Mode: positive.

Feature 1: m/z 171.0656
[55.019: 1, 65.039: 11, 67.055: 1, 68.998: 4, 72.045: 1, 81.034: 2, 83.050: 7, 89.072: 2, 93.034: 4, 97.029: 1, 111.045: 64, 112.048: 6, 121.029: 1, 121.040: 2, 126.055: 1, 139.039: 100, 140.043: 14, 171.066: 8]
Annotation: Peaks explained: 139.039 C7H7O3+, 111.045 C6H7O2+, 83.050 C5H7O+, 65.039 C5H5+. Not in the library, but it fragments like 2,6-Dimethoxy-4-methylphenol (COc1cc(C)cc(OC)c1O) offset by +1.9793 = +O -CH2. Formula C8H10O4, [M+H]+. The link is tentative. Retention time: 2.8 min.

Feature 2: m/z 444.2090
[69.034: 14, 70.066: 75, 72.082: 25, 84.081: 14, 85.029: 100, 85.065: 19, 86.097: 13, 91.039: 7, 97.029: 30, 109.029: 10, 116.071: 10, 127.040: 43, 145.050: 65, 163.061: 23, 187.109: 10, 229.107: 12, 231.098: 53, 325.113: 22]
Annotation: Fragments: 145.050 C6H9O4+, 85.029 C4H5O2+. Ion formula C17H34NO12+; adduct and structure open. Retention time: 2.8 min.

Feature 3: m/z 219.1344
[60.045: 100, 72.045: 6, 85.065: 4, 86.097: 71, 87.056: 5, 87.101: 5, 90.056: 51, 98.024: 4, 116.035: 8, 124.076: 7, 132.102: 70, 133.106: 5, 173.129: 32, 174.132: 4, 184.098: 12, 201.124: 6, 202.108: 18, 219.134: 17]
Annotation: Diagnostic: 86.097 leucine/isoleucine immonium. [M+H]+ of Serylleucine (C9H18N2O4); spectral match. CC(C)CC(NC(=O)C(N)CO)C(=O)O Regioisomers cannot be ruled out by MS2. Belongs to Carboxylic acids and derivatives. Retention time: 2.8 min.

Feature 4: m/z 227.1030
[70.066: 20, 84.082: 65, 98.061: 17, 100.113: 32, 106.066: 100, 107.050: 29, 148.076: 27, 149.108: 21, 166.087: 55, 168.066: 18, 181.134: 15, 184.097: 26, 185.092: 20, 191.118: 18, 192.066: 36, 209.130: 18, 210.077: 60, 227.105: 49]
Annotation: Peaks explained: 210.077 C10H12NO4+, 166.087 C9H12NO2+, 106.066 C7H8N+, 84.082 C5H10N+. C10H15N2O4+; most likely C10H14N2O4 as [M+H]+. No structure assigned. Retention time: 2.8 min.
Structure candidates for C10H14N2O4 [M+H]+, most likely first: Porphobilinogen, NCc1[nH]cc(CCC(=O)O)c1CC(=O)O, p=9% | 5-amino-2-(furan-2-ylmethylamino)-5-oxopentanoic acid, NC(=O)CCC(NCc1ccco1)C(=O)O, p=4% | not listed, p=87%

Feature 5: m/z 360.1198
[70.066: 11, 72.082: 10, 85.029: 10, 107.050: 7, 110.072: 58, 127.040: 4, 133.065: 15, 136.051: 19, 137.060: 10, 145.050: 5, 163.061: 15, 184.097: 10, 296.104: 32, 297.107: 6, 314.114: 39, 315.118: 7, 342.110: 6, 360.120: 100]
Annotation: Fragment formulas: 314.114 C16H16N3O4+, 296.104 C16H14N3O3+, 110.072 C5H8N3+. C17H18N3O6+; most likely C17H17N3O6 as [M+H]+. No structure assigned. Class: Carboxylic acids and derivatives. Retention time: 2.8 min.

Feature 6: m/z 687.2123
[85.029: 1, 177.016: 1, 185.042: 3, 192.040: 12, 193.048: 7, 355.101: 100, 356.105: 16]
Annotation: Fragment formulas: 355.101 C14H20NaO9+, 193.048 C8H10NaO4+. Ion formula C28H40NaO18+; adduct and structure open. Retention time: 2.8 min.

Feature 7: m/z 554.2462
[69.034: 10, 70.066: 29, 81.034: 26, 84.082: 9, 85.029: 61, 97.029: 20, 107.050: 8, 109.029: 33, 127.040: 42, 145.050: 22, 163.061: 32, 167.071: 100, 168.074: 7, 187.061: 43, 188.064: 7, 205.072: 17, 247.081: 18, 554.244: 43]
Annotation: Fragment formulas: 167.071 C9H11O3+, 85.029 C4H5O2+. Ion formula C23H40NO14+; adduct and structure open. Retention time: 2.9 min.

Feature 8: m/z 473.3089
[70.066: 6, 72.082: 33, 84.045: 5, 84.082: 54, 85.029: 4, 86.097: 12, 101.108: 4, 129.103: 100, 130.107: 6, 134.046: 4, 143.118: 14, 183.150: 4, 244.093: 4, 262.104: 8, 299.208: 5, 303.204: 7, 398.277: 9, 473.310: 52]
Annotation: Main product ions: 398.277 C19H36N5O4+, 143.118 C7H15N2O+, 129.103 C6H13N2O+, 86.097 C5H12N+, 84.082 C5H10N+, 72.082 C4H10N+. C21H41N6O6+; most likely C21H40N6O6 as [M+H]+. No structure assigned. Retention time: 2.9 min.

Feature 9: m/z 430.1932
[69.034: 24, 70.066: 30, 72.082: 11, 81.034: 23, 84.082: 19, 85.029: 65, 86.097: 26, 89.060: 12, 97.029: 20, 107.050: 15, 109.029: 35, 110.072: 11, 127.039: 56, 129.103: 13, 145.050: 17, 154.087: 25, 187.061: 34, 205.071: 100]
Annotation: Fragment formulas: 205.071 C8H13O6+, 127.039 C6H7O3+, 85.029 C4H5O2+. Ion formula C16H32NO12+; adduct and structure open. Class: Organooxygen compounds. Retention time: 2.9 min.

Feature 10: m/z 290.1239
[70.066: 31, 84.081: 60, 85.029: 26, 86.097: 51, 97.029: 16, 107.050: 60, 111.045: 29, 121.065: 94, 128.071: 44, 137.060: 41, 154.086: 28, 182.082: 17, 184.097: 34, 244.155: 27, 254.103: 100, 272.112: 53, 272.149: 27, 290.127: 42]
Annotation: Assigned ions: 254.103 C12H16NO5+, 121.065 C8H9O+. C12H20NO7+; most likely C12H19NO7 as [M+H]+. No structure assigned. Retention time: 2.9 min.

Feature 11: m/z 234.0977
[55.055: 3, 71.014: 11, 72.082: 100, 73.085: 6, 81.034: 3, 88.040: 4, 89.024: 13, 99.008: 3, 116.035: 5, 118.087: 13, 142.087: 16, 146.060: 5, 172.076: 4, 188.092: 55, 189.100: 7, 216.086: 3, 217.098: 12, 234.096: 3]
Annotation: Fragments: 188.092 C8H14NO4+, 142.087 C7H12NO2+, 89.024 C3H5O3+, 72.082 C4H10N+. C9H16NO6+; most likely C9H15NO6 as [M+H]+. No structure assigned. Class: Carboxylic acids and derivatives. Retention time: 2.9 min.
Structure candidates for C9H15NO6 [M+H]+, most likely first: CC(C)C(NC(=O)CC(O)C(=O)O)C(=O)O, p=45% | CC(C)C(NC(=O)C(O)CC(=O)O)C(=O)O, p=26% | not listed, p=29%

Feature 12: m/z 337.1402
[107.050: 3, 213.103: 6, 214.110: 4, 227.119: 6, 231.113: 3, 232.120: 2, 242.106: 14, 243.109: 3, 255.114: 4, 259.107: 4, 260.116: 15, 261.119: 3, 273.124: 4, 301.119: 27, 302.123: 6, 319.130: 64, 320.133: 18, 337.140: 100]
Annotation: Peaks explained: 319.130 C16H19N2O5+, 301.119 C16H17N2O4+, 227.119 C14H15N2O+, 213.103 C13H13N2O+. C16H21N2O6+; most likely C16H20N2O6 as [M+H]+. No structure assigned. Retention time: 2.9 min.

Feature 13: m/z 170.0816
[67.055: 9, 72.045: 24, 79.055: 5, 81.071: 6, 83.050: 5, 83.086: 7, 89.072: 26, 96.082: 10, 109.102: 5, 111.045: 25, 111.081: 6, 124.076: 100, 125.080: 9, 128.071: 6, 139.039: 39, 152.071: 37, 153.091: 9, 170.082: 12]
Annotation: Peaks explained: 152.071 C8H10NO2+, 139.039 C7H7O3+, 124.076 C7H10NO+, 111.045 C6H7O2+. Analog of Penicillic acid (C=C(C)C(=O)C(=CC(=O)O)OC); mass difference -0.9840, +HN -O. Likely C8H11NO3, observed as [M+H]+. The formula is firmer than the structure. Retention time: 2.9 min.

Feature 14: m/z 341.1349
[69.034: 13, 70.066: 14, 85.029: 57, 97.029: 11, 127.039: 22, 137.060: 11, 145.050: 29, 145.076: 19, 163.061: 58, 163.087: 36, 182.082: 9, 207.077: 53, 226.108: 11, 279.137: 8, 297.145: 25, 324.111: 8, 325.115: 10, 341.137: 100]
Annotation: Assigned ions: 207.077 C10H11N2O3+, 163.061 C6H11O5+, 85.029 C4H5O2+. Ion formula C15H21N2O7+; adduct and structure open. Retention time: 3.0 min.

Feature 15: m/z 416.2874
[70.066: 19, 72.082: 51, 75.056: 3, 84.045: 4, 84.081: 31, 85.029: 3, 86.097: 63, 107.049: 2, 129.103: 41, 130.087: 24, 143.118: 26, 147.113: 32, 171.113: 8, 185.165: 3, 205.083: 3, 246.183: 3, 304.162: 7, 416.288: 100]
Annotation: Fragment formulas: 129.103 C6H13N2O+, 86.097 C5H12N+, 72.082 C4H10N+. C19H38N5O5+; most likely C19H37N5O5 as [M+H]+. No structure assigned. Class: Polypeptides. Retention time: 3.0 min.

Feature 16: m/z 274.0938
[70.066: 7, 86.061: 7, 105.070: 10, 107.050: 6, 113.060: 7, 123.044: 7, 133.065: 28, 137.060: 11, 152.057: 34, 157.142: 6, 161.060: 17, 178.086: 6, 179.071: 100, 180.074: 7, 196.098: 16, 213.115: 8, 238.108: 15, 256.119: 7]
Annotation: Fragments: 152.057 C5H6N5O+, 137.060 C8H9O2+, 133.065 C9H9O+. Formula only (level 4): C12H11N5O3, [M+H]+. Retention time: 3.0 min.

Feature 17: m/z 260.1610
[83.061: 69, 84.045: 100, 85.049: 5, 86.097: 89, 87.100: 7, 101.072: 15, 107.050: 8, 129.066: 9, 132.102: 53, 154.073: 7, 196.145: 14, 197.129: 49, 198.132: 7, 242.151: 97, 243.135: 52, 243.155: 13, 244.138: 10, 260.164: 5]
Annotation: C11H22N3O4+; most likely C11H21N3O4 as [M+H]+. No structure assigned. Retention time: 3.0 min.
Structure candidates for C11H21N3O4 [M+H]+, most likely first: Gln-Ile, CCC(C)C(NC(=O)C(N)CCC(N)=O)C(=O)O, p=10% | Gln-Leu, CC(C)CC(NC(=O)C(N)CCC(N)=O)C(=O)O, p=6% | not listed, p=84%

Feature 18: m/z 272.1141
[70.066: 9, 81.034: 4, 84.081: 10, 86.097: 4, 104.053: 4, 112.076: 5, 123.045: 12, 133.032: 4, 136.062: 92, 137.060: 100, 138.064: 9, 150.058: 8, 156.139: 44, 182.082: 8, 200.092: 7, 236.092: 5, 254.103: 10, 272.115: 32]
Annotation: Ion formula C12H18NO6+; adduct and structure open. This ion alone may not settle the call. Retention time: 3.0 min.

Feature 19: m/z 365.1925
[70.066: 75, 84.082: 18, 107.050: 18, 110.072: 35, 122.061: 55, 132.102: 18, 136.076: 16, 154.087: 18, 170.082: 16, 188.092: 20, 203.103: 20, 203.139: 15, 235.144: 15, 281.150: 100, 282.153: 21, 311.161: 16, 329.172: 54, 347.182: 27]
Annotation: Assigned ions: 347.182 C15H27N2O7+, 329.172 C15H25N2O6+, 281.150 C14H21N2O4+, 203.103 C8H15N2O4+, 122.061 C7H8NO+, 70.066 C4H8N+. C15H29N2O8+; most likely C15H28N2O8 as [M+H]+. No structure assigned. Class: Carboxylic acids and derivatives. Retention time: 3.0 min.

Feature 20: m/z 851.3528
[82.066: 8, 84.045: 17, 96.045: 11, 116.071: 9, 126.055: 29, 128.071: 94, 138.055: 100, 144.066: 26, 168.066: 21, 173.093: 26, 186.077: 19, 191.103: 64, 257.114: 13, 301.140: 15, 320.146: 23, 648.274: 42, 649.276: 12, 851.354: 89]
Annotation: Peaks explained: 191.103 C7H15N2O4+, 173.093 C7H13N2O3+, 144.066 C6H10NO3+, 138.055 C7H8NO2+, 128.071 C6H10NO2+, 126.055 C6H8NO2+. C34H55N6O19+; most likely C34H54N6O19 as [M+H]+. No structure assigned. Class: Carboxylic acids and derivatives. Retention time: 3.0 min.
Structure candidates for C34H54N6O19 [M+H]+, most likely first: (NAG)(anNAM)-Aem, CC(=O)NC1C(OC2C3COC(O3)C(NC(C)=O)C2OC(C)C(=O)NC(C)C(=O)NC(CCC(=O)NC(CCCC(N)C(=O)O)C(=O)O)C(=O)O)OC(CO)C(O)C1O, p=6% | CC(=O)NC1C(OC2C3COC(O3)C(NC(C)=O)C2OC(C)C(=O)NC(C)C(=O)NC(CCC(=O)O)C(=O)NC(CCCC(N)C(=O)O)C(=O)O)OC(CO)C(O)C1O, p=5% | not listed, p=89%

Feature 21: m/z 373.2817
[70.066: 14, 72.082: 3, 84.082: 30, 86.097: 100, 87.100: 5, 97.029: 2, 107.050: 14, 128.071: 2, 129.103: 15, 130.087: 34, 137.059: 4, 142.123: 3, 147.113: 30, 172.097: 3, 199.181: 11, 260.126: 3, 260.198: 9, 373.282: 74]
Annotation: Assigned ions: 130.087 C6H12NO2+, 86.097 C5H12N+, 84.082 C5H10N+. Formula C18H36N4O4, ion [M+H]+. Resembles isoleucylisoleucyllysine (CCC(C)C(N)C(=O)NC(C(=O)NC(CCCCN)C(=O)O)C(C)CC) but not peak for peak; possibly an isomer. Retention time: 3.0 min.

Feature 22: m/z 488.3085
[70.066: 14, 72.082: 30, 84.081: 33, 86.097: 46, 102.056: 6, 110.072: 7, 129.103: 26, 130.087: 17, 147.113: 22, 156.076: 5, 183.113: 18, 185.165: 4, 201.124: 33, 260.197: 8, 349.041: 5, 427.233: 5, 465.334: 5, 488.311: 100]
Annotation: Fragments: 201.124 C9H17N2O3+, 86.097 C5H12N+, 84.081 C5H10N+, 72.082 C4H10N+. C22H42N5O7+; most likely C22H41N5O7 as [M+H]+. No structure assigned. Class: Polypeptides. Retention time: 3.0 min.

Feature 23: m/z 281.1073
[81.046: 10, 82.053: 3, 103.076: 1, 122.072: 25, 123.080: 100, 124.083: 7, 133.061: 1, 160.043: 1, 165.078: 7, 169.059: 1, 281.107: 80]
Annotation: Fragments: 165.078 C7H9N4O+, 122.072 C6H8N3+, 81.046 C4H5N2+. C12H17N4O2S+; most likely C12H16N4O2S as [M+H]+. No structure assigned. Retention time: 3.1 min.
Structure candidates for C12H16N4O2S [M+H]+, most likely first: Cc1ncc(Cn2c(C)c(CCO)sc2=O)c(N)n1, p=62% | not listed, p=38%

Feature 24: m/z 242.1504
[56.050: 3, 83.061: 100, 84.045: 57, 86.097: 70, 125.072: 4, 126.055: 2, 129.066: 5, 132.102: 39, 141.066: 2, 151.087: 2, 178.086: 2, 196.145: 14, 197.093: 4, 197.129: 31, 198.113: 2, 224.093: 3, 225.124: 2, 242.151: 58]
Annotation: Fragments: 86.097 C5H12N+, 83.061 C4H7N2+. Ion formula C11H20N3O3+; adduct and structure open. Class: Carboxylic acids and derivatives. Retention time: 3.1 min.

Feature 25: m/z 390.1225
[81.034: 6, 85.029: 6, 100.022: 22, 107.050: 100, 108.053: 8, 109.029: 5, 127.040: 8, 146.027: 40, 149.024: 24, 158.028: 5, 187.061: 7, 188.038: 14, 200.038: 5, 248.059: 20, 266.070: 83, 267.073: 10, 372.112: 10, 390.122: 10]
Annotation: Main product ions: 266.070 C9H16NO6S+, 107.050 C7H7O+. C16H24NO8S+; most likely C16H23NO8S as [M+H]+. No structure assigned. Retention time: 3.1 min.

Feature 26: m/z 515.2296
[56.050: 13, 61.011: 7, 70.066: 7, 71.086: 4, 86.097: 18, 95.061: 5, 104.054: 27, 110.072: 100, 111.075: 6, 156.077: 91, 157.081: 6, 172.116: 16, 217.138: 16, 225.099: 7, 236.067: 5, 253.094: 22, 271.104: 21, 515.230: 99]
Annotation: Fragments: 156.077 C6H10N3O2+, 110.072 C5H8N3+, 104.054 C4H10NS+. C21H35N6O7S+; most likely C21H34N6O7S as [M+H]+. No structure assigned. Class: Polypeptides. Retention time: 3.1 min.

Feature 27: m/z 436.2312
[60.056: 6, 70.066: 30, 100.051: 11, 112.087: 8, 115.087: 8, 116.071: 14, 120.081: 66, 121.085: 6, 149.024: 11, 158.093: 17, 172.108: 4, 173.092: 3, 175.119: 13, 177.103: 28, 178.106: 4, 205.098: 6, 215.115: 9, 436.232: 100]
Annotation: Fragments: 177.103 C10H13N2O+, 158.093 C6H12N3O2+, 120.081 C8H10N+, 70.066 C4H8N+. C19H30N7O5+; most likely C19H29N7O5 as [M+H]+. No structure assigned. Retention time: 3.1 min.
Structure candidates for C19H29N7O5 [M+H]+, most likely first: N=C(N)NCCCC(NC(=O)CNC(=O)C(Cc1ccccc1)NC(=O)CN)C(=O)O (in silico), p=12% | not listed, p=88%

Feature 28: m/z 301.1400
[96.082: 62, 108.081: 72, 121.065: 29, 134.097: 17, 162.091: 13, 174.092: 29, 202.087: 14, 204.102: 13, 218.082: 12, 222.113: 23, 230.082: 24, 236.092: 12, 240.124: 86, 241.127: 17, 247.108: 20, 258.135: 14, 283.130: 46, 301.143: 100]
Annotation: Main product ions: 283.130 C13H19N2O5+, 240.124 C12H18NO4+, 108.081 C7H10N+, 96.082 C6H10N+. C13H21N2O6+; most likely C13H20N2O6 as [M+H]+. No structure assigned. Retention time: 3.1 min.

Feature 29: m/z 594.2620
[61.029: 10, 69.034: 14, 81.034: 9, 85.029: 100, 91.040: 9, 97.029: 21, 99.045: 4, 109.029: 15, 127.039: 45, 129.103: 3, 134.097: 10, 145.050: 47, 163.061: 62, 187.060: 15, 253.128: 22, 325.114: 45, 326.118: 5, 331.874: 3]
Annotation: Main product ions: 325.114 C12H21O10+, 163.061 C6H11O5+, 145.050 C6H9O4+, 85.029 C4H5O2+. C22H44NO17+; most likely C22H40O17 as [M+NH4]+. No structure assigned. Retention time: 3.2 min.

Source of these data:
Organism or sample type: Cyrtopodium glutiniferum
Instrument: Q Exactive Plus
Preparation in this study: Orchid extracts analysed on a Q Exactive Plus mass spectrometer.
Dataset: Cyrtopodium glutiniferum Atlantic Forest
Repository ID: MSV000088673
